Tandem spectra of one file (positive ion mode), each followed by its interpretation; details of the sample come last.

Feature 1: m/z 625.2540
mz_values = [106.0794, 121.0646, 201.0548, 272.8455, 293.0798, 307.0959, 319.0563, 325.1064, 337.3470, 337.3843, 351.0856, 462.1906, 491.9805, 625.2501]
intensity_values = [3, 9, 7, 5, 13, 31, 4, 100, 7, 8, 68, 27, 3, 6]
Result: Grossamide or its isomer, COc1cc(C2Oc3c(OC)cc(C=CC(=O)NCCc4ccc(O)cc4)cc3C2C(=O)NCCc2ccc(O)cc2)ccc1O or a close isomer (C36H36N2O8, [M+H]+). Class: 2-arylbenzofuran flavonoids. Estimated probability 0.91. Eluted at 393 s.
Structure candidates for C36H36N2O8 [M+H]+, most likely first: Grossamide or its isomer, COc1cc(C2Oc3c(OC)cc(C=CC(=O)NCCc4ccc(O)cc4)cc3C2C(=O)NCCc2ccc(O)cc2)ccc1O, p=0.49; COc1cc(C=C(Oc2ccc(C=CC(=O)NCCc3ccc(O)cc3)cc2OC)C(=O)NCCc2ccc(O)cc2)ccc1O, p=0.03; something else, p=0.48
Peak assignments: 625.2501: C36H37N2O8+ (precursor); 462.1906: C27H28NO6+; 351.0856: C20H15O6+; 325.1064: C19H17O5+; 307.0959: C19H15O4+; 293.0798: C18H13O4+; 201.0548: C12H9O3+; 121.0646: C8H9O+

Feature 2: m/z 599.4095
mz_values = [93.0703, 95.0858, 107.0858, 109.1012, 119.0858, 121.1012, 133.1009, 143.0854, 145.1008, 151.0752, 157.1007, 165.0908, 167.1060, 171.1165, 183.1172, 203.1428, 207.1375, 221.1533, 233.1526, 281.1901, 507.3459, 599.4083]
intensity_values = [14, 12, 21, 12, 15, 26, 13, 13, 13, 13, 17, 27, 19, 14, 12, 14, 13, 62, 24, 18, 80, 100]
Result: Composition C40H55O4+; not identified further. Estimated probability 0.95. Eluted at 437 s.
Peak assignments: 599.4083: C40H55O4+ (precursor); 507.3459: C33H47O4+ (loss of C7H8); 281.1901: C20H25O+; 233.1526: C15H21O2+; 221.1533: C14H21O2+; 207.1375: C13H19O2+; 203.1428: C14H19O+; 183.1172: C14H15+; 171.1165: C13H15+; 167.1060: C10H15O2+; 165.0908: C10H13O2+; 157.1007: C12H13+; 151.0752: C9H11O2+; 145.1008: C11H13+; 143.0854: C11H11+; 133.1009: C10H13+; 121.1012: C9H13+; 119.0858: C9H11+; 109.1012: C8H13+; 107.0858: C8H11+; 95.0858: C7H11+; 93.0703: C7H9+

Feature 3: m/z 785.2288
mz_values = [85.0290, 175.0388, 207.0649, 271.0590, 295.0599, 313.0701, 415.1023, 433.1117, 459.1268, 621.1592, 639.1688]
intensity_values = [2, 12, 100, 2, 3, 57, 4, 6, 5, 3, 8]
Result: Ion C38H41O18+, likely [M+H]+ of C38H40O18; structure open. Class: Flavonoids. Estimated probability 1.00. Eluted at 325 s.
Peak assignments: 639.1688: C32H31O14+; 459.1268: C23H23O10+; 433.1117: C21H21O10+; 313.0701: C17H13O6+; 207.0649: C11H11O4+; 175.0388: C10H7O3+

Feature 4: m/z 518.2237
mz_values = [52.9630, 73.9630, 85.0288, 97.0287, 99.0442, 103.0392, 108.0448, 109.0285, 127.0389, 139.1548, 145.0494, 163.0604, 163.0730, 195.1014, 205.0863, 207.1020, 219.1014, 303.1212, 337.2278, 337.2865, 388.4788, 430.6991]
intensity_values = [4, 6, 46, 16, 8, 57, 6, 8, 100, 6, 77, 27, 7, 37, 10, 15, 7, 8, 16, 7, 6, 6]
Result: Ion C23H36NO12+, likely [M+NH4]+ of C23H32O12; structure open. Class: Saccharolipids. Estimated probability 0.97. Eluted at 324 s.
Structure candidates for C23H32O12 [M+NH4]+, most likely first: C=CCc1cc(OC)c(OC2OC(COC(=O)CC(C)(O)CC(=O)O)C(O)C(O)C2O)c(OC)c1 (in silico), p=0.22; something else, p=0.78
Peak assignments: 219.1014: C13H15O3+; 207.1020: C12H15O3+; 205.0863: C12H13O3+; 195.1014: C11H15O3+; 163.0604: C6H11O5+; 145.0494: C6H9O4+; 127.0389: C6H7O3+; 109.0285: C6H5O2+; 103.0392: C4H7O3+; 99.0442: C5H7O2+; 97.0287: C5H5O2+; 85.0288: C4H5O2+

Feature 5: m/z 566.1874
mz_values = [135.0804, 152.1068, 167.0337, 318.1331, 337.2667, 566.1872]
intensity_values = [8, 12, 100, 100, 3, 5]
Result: Ion C26H32NO13+, likely [M+H]+ of C26H31NO13; structure open. Estimated probability 0.98. Eluted at 331 s.
Peak assignments: 566.1872: C26H32NO13+ (precursor); 318.1331: C17H20NO5+; 167.0337: C8H7O4+; 152.1068: C9H14NO+; 135.0804: C9H11O+

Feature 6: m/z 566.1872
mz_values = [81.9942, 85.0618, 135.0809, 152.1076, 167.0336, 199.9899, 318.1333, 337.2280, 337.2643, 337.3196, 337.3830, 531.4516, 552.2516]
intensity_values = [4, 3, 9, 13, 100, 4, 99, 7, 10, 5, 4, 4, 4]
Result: Ion C26H32NO13+, likely [M+H]+ of C26H31NO13; structure open. Estimated probability 0.95. Eluted at 332 s.
Peak assignments: 318.1333: C17H20NO5+; 167.0336: C8H7O4+; 152.1076: C9H14NO+; 135.0809: C9H11O+

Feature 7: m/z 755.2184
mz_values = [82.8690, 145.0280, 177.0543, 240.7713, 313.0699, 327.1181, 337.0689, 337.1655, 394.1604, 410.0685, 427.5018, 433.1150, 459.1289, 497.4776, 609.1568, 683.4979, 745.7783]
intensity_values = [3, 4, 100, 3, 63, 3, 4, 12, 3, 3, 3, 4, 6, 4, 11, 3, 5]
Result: Ion C37H39O17+, likely [M+H]+ of C37H38O17; structure open. Class: Flavonoids. Estimated probability 0.96. Eluted at 326 s.
Structure candidates for C37H38O17 [M+H]+, most likely first: COc1cc(C=CC(=O)OCC2OC(c3c(O)cc4oc(-c5ccc(O)cc5)cc(=O)c4c3O)C(OC3OC(C)C(O)C(O)C3O)C(O)C2O)ccc1O (in silico), p=0.09; COc1cc(C=CC(=O)OCC2OC(c3c(O)cc(O)c4c(=O)cc(-c5ccc(O)cc5)oc34)C(OC3OC(C)C(O)C(O)C3O)C(O)C2O)ccc1O (in silico), p=0.06; something else, p=0.85
Peak assignments: 459.1289: C23H23O10+; 337.1655: C18H25O6+; 313.0699: C17H13O6+; 177.0543: C10H9O3+; 145.0280: C9H5O2+

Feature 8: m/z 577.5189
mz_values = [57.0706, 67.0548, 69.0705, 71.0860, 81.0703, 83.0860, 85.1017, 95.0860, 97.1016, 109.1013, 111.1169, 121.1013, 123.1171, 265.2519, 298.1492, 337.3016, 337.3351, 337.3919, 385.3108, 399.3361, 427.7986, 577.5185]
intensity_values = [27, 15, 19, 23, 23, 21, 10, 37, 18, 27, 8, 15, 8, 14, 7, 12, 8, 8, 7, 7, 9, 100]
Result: Composition C37H69O4+; not identified further. Estimated probability 1.00. Eluted at 437 s.
Peak assignments: 577.5185: C37H69O4+ (precursor); 265.2519: C18H33O+; 123.1171: C9H15+; 121.1013: C9H13+; 111.1169: C8H15+; 109.1013: C8H13+; 97.1016: C7H13+; 95.0860: C7H11+; 85.1017: C6H13+; 83.0860: C6H11+; 81.0703: C6H9+; 71.0860: C5H11+; 69.0705: C5H9+; 67.0548: C5H7+; 57.0706: C4H9+

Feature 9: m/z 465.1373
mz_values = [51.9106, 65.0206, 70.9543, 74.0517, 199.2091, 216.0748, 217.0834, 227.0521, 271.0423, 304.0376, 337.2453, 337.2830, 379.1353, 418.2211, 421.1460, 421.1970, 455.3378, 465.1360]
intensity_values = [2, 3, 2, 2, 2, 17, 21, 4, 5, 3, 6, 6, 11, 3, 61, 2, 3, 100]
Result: Unassigned. Eluted at 329 s.

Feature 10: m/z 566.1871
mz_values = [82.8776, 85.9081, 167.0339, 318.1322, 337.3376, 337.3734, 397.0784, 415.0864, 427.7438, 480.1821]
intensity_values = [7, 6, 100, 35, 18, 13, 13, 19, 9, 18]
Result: Composition C26H32NO13+; not identified further. Estimated probability 0.99. Eluted at 350 s.
Peak assignments: 415.0864: C17H19O12+; 397.0784: C17H17O11+; 318.1322: C14H22O8+•; 167.0339: C8H7O4+

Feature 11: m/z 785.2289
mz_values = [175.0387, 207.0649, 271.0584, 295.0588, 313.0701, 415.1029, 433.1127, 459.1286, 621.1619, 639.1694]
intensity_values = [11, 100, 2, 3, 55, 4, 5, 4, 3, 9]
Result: Ion C38H41O18+, likely [M+H]+ of C38H40O18; structure open. Estimated probability 1.00. Eluted at 324 s.
Peak assignments: 639.1694: C32H31O14+; 459.1286: C23H23O10+; 433.1127: C21H21O10+; 313.0701: C17H13O6+; 207.0649: C11H11O4+; 175.0387: C10H7O3+

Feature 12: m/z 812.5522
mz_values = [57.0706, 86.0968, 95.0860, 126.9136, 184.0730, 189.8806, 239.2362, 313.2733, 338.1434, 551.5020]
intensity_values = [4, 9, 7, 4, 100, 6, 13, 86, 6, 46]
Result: Fragments are those of a sulfoquinovosyldiacylglycerol. Mass fits SQDG 16:0_16:0, C41H78O12S, as [M+NH4]+. Eluted at 437 s.
Peak assignments: 551.5020: C35H67O4+; 313.2733: C19H37O3+; 239.2362: C16H31O+; 95.0860: C7H11+; 57.0706: C4H9+

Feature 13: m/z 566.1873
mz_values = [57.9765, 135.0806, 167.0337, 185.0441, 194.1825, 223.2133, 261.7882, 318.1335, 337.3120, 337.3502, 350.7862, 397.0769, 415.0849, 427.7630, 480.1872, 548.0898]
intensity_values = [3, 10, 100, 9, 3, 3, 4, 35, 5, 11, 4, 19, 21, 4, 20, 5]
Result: Ion C26H32NO13+, likely [M+H]+ of C26H31NO13; structure open. Estimated probability 0.94. Eluted at 349 s.
Peak assignments: 480.1872: C23H30NO10+ (loss of C3H2O3); 397.0769: C17H17O11+; 318.1335: C17H20NO5+; 185.0441: C8H9O5+; 167.0337: C8H7O4+; 135.0806: C9H11O+

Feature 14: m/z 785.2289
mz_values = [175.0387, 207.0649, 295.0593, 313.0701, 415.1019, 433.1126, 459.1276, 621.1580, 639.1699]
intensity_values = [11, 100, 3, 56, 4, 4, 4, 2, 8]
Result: Ion C38H41O18+, likely [M+H]+ of C38H40O18; structure open. Class: Flavonoids. Estimated probability 1.00. Eluted at 323 s.
Peak assignments: 639.1699: C32H31O14+; 433.1126: C21H21O10+; 313.0701: C17H13O6+; 207.0649: C11H11O4+; 175.0387: C10H7O3+

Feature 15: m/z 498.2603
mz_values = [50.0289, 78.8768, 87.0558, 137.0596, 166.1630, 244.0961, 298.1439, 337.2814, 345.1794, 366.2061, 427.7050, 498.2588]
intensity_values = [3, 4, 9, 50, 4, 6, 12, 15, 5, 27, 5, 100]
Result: Unassigned. Eluted at 337 s.

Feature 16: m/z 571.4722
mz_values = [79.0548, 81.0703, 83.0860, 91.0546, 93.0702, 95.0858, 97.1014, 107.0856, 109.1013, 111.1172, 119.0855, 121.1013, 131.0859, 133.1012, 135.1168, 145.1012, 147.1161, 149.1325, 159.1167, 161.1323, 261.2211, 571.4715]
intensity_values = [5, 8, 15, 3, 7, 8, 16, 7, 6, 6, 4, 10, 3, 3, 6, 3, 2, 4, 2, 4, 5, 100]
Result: Composition C37H63O4+; not identified further. Class: Glycerolipids. Estimated probability 0.99. Eluted at 437 s.
Peak assignments: 571.4715: C37H63O4+ (precursor); 261.2211: C18H29O+; 161.1323: C12H17+; 159.1167: C12H15+; 149.1325: C11H17+; 147.1161: C11H15+; 145.1012: C11H13+; 135.1168: C10H15+; 133.1012: C10H13+; 131.0859: C10H11+; 121.1013: C9H13+; 119.0855: C9H11+; 111.1172: C8H15+; 109.1013: C8H13+; 107.0856: C8H11+; 97.1014: C7H13+; 95.0858: C7H11+; 93.0702: C7H9+; 91.0546: C7H7+; 83.0860: C6H11+; 81.0703: C6H9+; 79.0548: C6H7+

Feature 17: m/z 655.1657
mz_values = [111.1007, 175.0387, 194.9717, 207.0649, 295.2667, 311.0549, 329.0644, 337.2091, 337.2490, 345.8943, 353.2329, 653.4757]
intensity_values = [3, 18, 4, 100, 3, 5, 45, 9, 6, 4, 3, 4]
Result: Ion C32H31O15+, likely [M+H]+ of C32H30O15; structure open. Class: Flavonoids. Estimated probability 0.97. Eluted at 323 s.
Structure candidates for C32H30O15 [M+H]+, most likely first: COc1cc(C=CC(=O)OC2C(c3c(O)cc4oc(-c5ccc(O)c(O)c5)cc(=O)c4c3O)OC(CO)C(O)C2O)cc(OC)c1O (in silico), p=0.16; COc1cc(C=CC(=O)Oc2cc3oc(-c4ccc(O)c(O)c4)cc(=O)c3c(O)c2C2OC(CO)C(O)C(O)C2O)cc(OC)c1O (in silico), p=0.05; something else, p=0.79
Peak assignments: 329.0644: C17H13O7+; 311.0549: C17H11O6+; 207.0649: C11H11O4+; 175.0387: C10H7O3+

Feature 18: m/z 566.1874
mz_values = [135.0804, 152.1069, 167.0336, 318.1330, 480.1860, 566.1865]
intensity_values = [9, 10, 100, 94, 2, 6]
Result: Ion C26H32NO13+, likely [M+H]+ of C26H31NO13; structure open. Estimated probability 0.98. Eluted at 331 s.
Peak assignments: 566.1865: C26H32NO13+ (precursor); 318.1330: C17H20NO5+; 167.0336: C8H7O4+; 152.1069: C9H14NO+; 135.0804: C9H11O+

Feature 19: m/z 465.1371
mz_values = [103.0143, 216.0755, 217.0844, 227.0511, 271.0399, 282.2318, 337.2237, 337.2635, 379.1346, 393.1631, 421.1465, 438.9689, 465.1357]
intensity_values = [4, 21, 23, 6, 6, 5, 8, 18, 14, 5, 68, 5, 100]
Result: Not annotated. Eluted at 330 s.

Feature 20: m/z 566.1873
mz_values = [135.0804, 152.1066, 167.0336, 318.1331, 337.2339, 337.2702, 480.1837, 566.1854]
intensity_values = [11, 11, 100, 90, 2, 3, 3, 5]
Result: Ion C26H32NO13+, likely [M+H]+ of C26H31NO13; structure open. Estimated probability 0.98. Eluted at 330 s.
Peak assignments: 566.1854: C26H32NO13+ (precursor); 318.1331: C17H20NO5+; 167.0336: C8H7O4+; 152.1066: C9H14NO+; 135.0804: C9H11O+

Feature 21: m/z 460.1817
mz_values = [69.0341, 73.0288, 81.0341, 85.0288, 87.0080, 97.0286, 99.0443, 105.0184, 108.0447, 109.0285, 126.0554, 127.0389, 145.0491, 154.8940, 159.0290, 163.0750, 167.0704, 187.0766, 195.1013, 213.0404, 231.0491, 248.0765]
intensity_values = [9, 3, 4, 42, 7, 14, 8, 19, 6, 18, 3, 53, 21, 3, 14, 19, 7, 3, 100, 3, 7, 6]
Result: Ion C20H30NO11+, likely [M+NH4]+ of C20H26O11; structure open. Estimated probability 0.98. Eluted at 329 s.
Structure candidates for C20H26O11 [M+NH4]+, most likely first: C=CCc1cc(OC)c(OC2OC(COC(=O)CC(=O)O)C(O)C(O)C2O)c(OC)c1 (in silico), p=0.11; something else, p=0.89
Peak assignments: 248.0765: C9H14NO7+; 231.0491: C9H11O7+; 195.1013: C11H15O3+; 167.0704: C9H11O3+; 163.0750: C10H11O2+; 159.0290: C6H7O5+; 145.0491: C6H9O4+; 127.0389: C6H7O3+; 109.0285: C6H5O2+; 105.0184: C3H5O4+; 99.0443: C5H7O2+; 97.0286: C5H5O2+; 87.0080: C3H3O3+; 85.0288: C4H5O2+; 81.0341: C5H5O+; 69.0341: C4H5O+

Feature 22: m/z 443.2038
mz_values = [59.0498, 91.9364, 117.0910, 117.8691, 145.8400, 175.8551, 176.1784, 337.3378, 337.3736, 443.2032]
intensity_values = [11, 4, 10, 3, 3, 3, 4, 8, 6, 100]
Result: No annotation. Eluted at 373 s.

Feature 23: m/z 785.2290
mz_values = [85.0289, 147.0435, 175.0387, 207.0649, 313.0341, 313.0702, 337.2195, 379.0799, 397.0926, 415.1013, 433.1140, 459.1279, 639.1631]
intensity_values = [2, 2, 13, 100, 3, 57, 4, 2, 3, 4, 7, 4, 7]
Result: Ion C38H41O18+, likely [M+H]+ of C38H40O18; structure open. Class: Flavonoids. Estimated probability 0.99. Eluted at 325 s.
Peak assignments: 459.1279: C23H23O10+; 433.1140: C21H21O10+; 313.0702: C17H13O6+; 207.0649: C11H11O4+; 175.0387: C10H7O3+

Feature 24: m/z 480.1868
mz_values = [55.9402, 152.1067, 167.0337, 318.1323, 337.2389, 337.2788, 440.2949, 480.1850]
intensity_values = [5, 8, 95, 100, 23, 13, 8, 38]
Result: Ion C23H30NO10+, likely [M+H]+ of C23H29NO10; structure open. Estimated probability 0.94. Eluted at 332 s.
Peak assignments: 480.1850: C23H30NO10+ (precursor); 318.1323: C17H20NO5+; 167.0337: C8H7O4+; 152.1067: C9H14NO+

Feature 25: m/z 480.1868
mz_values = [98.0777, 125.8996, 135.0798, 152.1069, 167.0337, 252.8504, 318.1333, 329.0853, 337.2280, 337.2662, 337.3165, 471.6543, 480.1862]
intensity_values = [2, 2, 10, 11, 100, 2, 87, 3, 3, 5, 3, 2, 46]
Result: Ion C23H30NO10+, likely [M+H]+ of C23H29NO10; structure open. Estimated probability 0.96. Eluted at 331 s.
Peak assignments: 480.1862: C23H30NO10+ (precursor); 318.1333: C17H20NO5+; 167.0337: C8H7O4+; 152.1069: C9H14NO+; 135.0798: C9H11O+

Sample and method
Organism or sample type: Piper nigrum
Instrument: Orbitrap Fusion
Sample: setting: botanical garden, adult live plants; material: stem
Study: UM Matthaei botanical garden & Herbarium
